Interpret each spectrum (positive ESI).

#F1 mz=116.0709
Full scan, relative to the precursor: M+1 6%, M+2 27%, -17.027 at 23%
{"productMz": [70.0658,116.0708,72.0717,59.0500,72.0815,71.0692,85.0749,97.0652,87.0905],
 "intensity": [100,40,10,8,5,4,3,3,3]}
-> The ion is C5H10NO2+. Possibly formed in the source. Estimated probability 1.00. Elutes at 2.3 min. Collision energy 30.
Annotated peaks: m/z 59.0500 C3H7O+ (loss of C2H3NO); m/z 70.0658 C4H8N+ (loss of CH2O2); m/z 72.0815 C4H10N+ (loss of CO2); m/z 116.0708 C5H10NO2+ precursor

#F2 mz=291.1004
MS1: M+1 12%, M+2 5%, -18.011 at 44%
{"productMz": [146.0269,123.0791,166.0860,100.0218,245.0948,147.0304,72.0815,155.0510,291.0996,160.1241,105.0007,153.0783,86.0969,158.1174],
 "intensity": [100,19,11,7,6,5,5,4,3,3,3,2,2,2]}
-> Ion C11H19N2O5S+, likely [M+H]+ of C11H18N2O5S; structure open. Estimated probability 0.97. Elutes at 2.4 min. Collision energy 30.
Annotated peaks: m/z 72.0815 C4H10N+; m/z 100.0218 C4H6NS+; m/z 146.0269 C5H8NO2S+; m/z 166.0860 C9H12NO2+; m/z 245.0948 C10H17N2O3S+ (loss of CH2O2); m/z 291.0996 C11H19N2O5S+ precursor

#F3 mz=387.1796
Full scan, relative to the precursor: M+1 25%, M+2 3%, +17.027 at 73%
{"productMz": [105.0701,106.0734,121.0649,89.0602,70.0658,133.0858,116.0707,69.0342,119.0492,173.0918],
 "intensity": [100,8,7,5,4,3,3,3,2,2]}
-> Ion C22H27O6+, likely [M+H]+ of C22H26O6; structure open. Estimated probability 0.91. Elutes at 2.3 min. Collision energy 30.
Ranked candidates for C22H26O6 [M+H]+: Cc1ccc(C2OC3COC(c4ccc(C)cc4)OC3C(C(O)CO)O2)cc1 51%; Cc1ccc(C2OCC(C3OC(c4ccc(C)cc4)OC3C(O)CO)O2)cc1 5%; Cc1ccc(C2OCC(C(O)C(O)C3COC(c4ccc(C)cc4)O3)O2)cc1 4%; something else 40%
Annotated peaks: m/z 105.0701 C8H9+; m/z 121.0649 C8H9O+

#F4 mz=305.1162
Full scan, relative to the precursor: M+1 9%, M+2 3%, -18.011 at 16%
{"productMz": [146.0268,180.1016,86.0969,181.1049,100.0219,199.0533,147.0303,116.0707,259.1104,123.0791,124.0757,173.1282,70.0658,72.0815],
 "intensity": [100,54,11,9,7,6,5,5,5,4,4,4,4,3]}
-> Ion C12H21N2O5S+, likely [M+H]+ of C12H20N2O5S; structure open. Estimated probability 0.93. Elutes at 2.4 min. Collision energy 30.
Annotated peaks: m/z 86.0969 C5H12N+; m/z 100.0219 C4H6NS+; m/z 116.0707 C5H10NO2+; m/z 124.0757 C7H10NO+; m/z 146.0268 C5H8NO2S+; m/z 180.1016 C10H14NO2+; m/z 199.0533 C8H11N2O2S+; m/z 259.1104 C11H19N2O3S+ (loss of CH2O2)

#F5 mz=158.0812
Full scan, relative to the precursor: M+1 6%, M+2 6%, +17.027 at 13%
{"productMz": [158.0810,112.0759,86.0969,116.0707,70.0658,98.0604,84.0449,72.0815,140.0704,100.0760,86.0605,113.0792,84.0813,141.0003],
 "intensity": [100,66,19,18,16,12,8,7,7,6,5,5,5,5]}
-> Ion C7H12NO3+, likely [M+H]+ of C7H11NO3; structure open. Estimated probability 0.96. Elutes at 2.3 min. Collision energy 30.
Annotated peaks: m/z 70.0658 C4H8N+ (loss of C3H4O3); m/z 72.0815 C4H10N+ (loss of C3H2O3); m/z 84.0449 C4H6NO+ (loss of C3H6O2); m/z 84.0813 C5H10N+ (loss of C2H2O3); m/z 86.0605 C4H8NO+ (loss of C3H4O2); m/z 86.0969 C5H12N+ (loss of C2O3); m/z 98.0604 C5H8NO+ (loss of C2H4O2); m/z 100.0760 C5H10NO+ (loss of C2H2O2); m/z 112.0759 C6H10NO+ (loss of CH2O2); m/z 116.0707 C5H10NO2+ (loss of C2H2O); m/z 140.0704 C7H10NO2+ (loss of H2O); m/z 158.0810 C7H12NO3+ precursor

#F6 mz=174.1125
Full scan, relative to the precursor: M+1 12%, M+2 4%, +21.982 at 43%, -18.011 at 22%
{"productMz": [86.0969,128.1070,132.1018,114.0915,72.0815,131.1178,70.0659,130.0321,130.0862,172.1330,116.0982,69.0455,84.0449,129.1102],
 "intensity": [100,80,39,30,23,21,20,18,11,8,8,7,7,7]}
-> Ion C8H16NO3+, likely [M+H]+ of C8H15NO3; structure open. Estimated probability 0.85. Elutes at 2.3 min. Collision energy 30.
Ranked candidates for C8H15NO3 [M+H]+: N-acetyl-l-leucine, CC(=O)NC(CC(C)C)C(=O)O 25%; N-Acetyl-allo-isoleucine, CCC(C)C(NC(C)=O)C(=O)O 8%; N-acetyl-d-norleucine, CCCCC(NC(C)=O)C(=O)O 5%; something else 62%
Annotated peaks: m/z 70.0659 C4H8N+; m/z 72.0815 C4H10N+; m/z 84.0449 C4H6NO+ (loss of C4H10O2); m/z 86.0969 C5H12N+ (loss of C3H4O3); m/z 114.0915 C6H12NO+ (loss of C2H4O2); m/z 128.1070 C7H14NO+ (loss of CH2O2); m/z 130.0862 C6H12NO2+ (loss of C2H4O); m/z 132.1018 C6H14NO2+ (loss of C2H2O)

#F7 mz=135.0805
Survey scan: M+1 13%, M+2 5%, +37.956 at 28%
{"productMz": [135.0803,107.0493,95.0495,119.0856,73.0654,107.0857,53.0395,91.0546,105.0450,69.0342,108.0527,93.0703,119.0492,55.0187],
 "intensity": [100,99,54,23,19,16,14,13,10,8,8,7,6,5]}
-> The ion is C9H11O+. Class: Phenol ethers. Estimated probability 1.00. Elutes at 2.4 min. Collision energy 30.
Annotated peaks: m/z 53.0395 C4H5+ (loss of C5H6O); m/z 55.0187 C3H3O+ (loss of C6H8); m/z 69.0342 C4H5O+ (loss of C5H6); m/z 91.0546 C7H7+ (loss of C2H4O); m/z 93.0703 C7H9+ (loss of C2H2O); m/z 95.0495 C6H7O+ (loss of C3H4); m/z 107.0493 C7H7O+ (loss of C2H4); m/z 107.0857 C8H11+ (loss of CO); m/z 119.0492 C8H7O+ (loss of CH4); m/z 135.0803 C9H11O+ precursor

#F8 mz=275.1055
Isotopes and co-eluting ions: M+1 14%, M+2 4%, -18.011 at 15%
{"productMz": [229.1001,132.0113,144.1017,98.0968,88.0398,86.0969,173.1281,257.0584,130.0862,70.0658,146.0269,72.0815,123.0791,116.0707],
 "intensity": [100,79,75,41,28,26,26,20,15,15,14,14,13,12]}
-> Ion C11H19N2O4S+, likely [M+H]+ of C11H18N2O4S; structure open. Estimated probability 0.78. Elutes at 2.4 min. Collision energy 30.
Annotated peaks: m/z 70.0658 C4H8N+; m/z 72.0815 C4H10N+; m/z 86.0969 C5H12N+; m/z 88.0398 C3H6NO2+; m/z 98.0968 C6H12N+; m/z 116.0707 C5H10NO2+; m/z 130.0862 C6H12NO2+; m/z 132.0113 C4H6NO2S+; m/z 144.1017 C7H14NO2+; m/z 146.0269 C5H8NO2S+; m/z 173.1281 C8H17N2O2+; m/z 229.1001 C10H17N2O2S+ (loss of CH2O2)

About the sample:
Sample origin: Mus musculus gut microbiota
MS platform: Thermo Q Exactive Orbitrap
Dose: 4 g/L
Time: 24 h
Method: HILIC positive mode
Treatment: 13C-cellulose
Material: culture medium of fecal microbiota
This injection: chromatography: HILIC; SeQuant ZIC-HILIC (150 x 2.1mm, 5um)
Project: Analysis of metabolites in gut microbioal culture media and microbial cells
